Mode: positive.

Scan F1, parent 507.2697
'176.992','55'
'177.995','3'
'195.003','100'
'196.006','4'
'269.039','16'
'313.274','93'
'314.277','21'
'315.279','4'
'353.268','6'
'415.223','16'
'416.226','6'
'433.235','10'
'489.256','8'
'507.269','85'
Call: Lipid LPG 16:0 (C22H45O9P, [M+Na]+); chains and positions are not fixed. Observed at 451 s.
Peak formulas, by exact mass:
176.992 = C3H7NaO5P+
195.003 = C3H9NaO6P+
313.274 = C19H37O3+
415.223 = C19H37NaO6P+ loss of C3H8O3
433.235 = C21H38O7P+ loss of CH7NaO2
507.269 = C22H45NaO9P+ precursor

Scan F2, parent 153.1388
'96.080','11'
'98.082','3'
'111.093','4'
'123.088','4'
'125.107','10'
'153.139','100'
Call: The ion is C9H17N2+. Observed at 648 s.
Peak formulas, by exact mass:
96.080 = C6H10N+ loss of C3H7N
125.107 = C7H13N2+ loss of C2H4
153.139 = C9H17N2+ precursor

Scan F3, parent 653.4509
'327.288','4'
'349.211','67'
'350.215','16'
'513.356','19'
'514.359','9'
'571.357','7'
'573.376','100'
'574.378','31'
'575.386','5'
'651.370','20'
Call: Not annotated. Observed at 504 s.

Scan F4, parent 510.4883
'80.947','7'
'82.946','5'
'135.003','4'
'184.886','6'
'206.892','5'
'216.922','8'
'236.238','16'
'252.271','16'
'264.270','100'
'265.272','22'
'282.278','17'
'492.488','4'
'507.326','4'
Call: Fragments are those of a ceramide. Mass fits Cer 18:1;O2/14:0, C32H63NO3, as [M+H]+. Observed at 637 s.
Peak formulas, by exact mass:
236.238 = C16H30N+
264.270 = C18H34N+

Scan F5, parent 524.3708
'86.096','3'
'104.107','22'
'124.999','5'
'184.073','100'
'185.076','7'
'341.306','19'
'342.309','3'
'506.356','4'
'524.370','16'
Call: Lipid: LPC 18:0 (C26H54NO7P, [M+H]+). The spectrum gives chain length, not branching or attachment site. Observed at 440 s.
Peak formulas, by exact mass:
104.107 = C5H14NO+
124.999 = C2H6O4P+
184.073 = C5H15NO4P+
341.306 = C21H41O3+
524.370 = C26H55NO7P+ precursor

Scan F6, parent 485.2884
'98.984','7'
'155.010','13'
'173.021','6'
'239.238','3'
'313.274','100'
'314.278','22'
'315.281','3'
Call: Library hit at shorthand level: LPG 16:0 | C22H45O9P | [M+H]+. Class: lysophosphatidylglycerol. Observed at 451 s.
Peak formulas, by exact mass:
155.010 = C3H8O5P+
173.021 = C3H10O6P+
239.238 = C16H31O+
313.274 = C19H37O3+

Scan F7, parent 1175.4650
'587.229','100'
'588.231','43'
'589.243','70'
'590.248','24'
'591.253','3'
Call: Unassigned. Observed at 539 s.

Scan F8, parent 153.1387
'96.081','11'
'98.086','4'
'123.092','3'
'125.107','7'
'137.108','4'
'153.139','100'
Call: The ion is C9H17N2+. Class: Azepanes. Observed at 615 s.
Peak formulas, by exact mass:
96.081 = C6H10N+ loss of C3H7N
123.092 = C7H11N2+ loss of C2H6
125.107 = C7H13N2+ loss of C2H4
137.108 = C8H13N2+ loss of CH4
153.139 = C9H17N2+ precursor

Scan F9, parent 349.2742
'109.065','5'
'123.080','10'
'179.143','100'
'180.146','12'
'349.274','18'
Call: The ion is C22H37O3+. Observed at 451 s.
Peak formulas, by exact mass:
109.065 = C7H9O+
123.080 = C8H11O+
179.143 = C12H19O+
349.274 = C22H37O3+ precursor

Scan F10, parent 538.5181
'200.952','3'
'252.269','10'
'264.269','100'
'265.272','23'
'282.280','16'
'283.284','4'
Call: Head-group and chain ions give ceramide: Cer 18:1;O2/16:0, C34H67NO3, [M+H]+. Observed at 676 s.
Peak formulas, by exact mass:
252.269 = C17H34N+
264.269 = C18H34N+
282.280 = C18H36NO+

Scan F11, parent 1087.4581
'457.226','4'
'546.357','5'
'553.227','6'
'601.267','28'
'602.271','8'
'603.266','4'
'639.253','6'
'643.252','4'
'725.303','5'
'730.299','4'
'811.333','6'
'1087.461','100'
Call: No confident match or formula. Observed at 445 s.

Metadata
Organism: Kyphosus
Mass spectrometer: maXis
Study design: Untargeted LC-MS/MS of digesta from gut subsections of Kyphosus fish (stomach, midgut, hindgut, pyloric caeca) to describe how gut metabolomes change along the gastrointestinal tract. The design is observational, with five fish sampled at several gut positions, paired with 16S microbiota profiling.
Sample: gut section: midgut 4; method: polar C18, ESI positive, DDA, maXis HD; extract: 50% MeOH/H2O; material: gut digesta
Study: Fishgut Samples from Kona June 2019
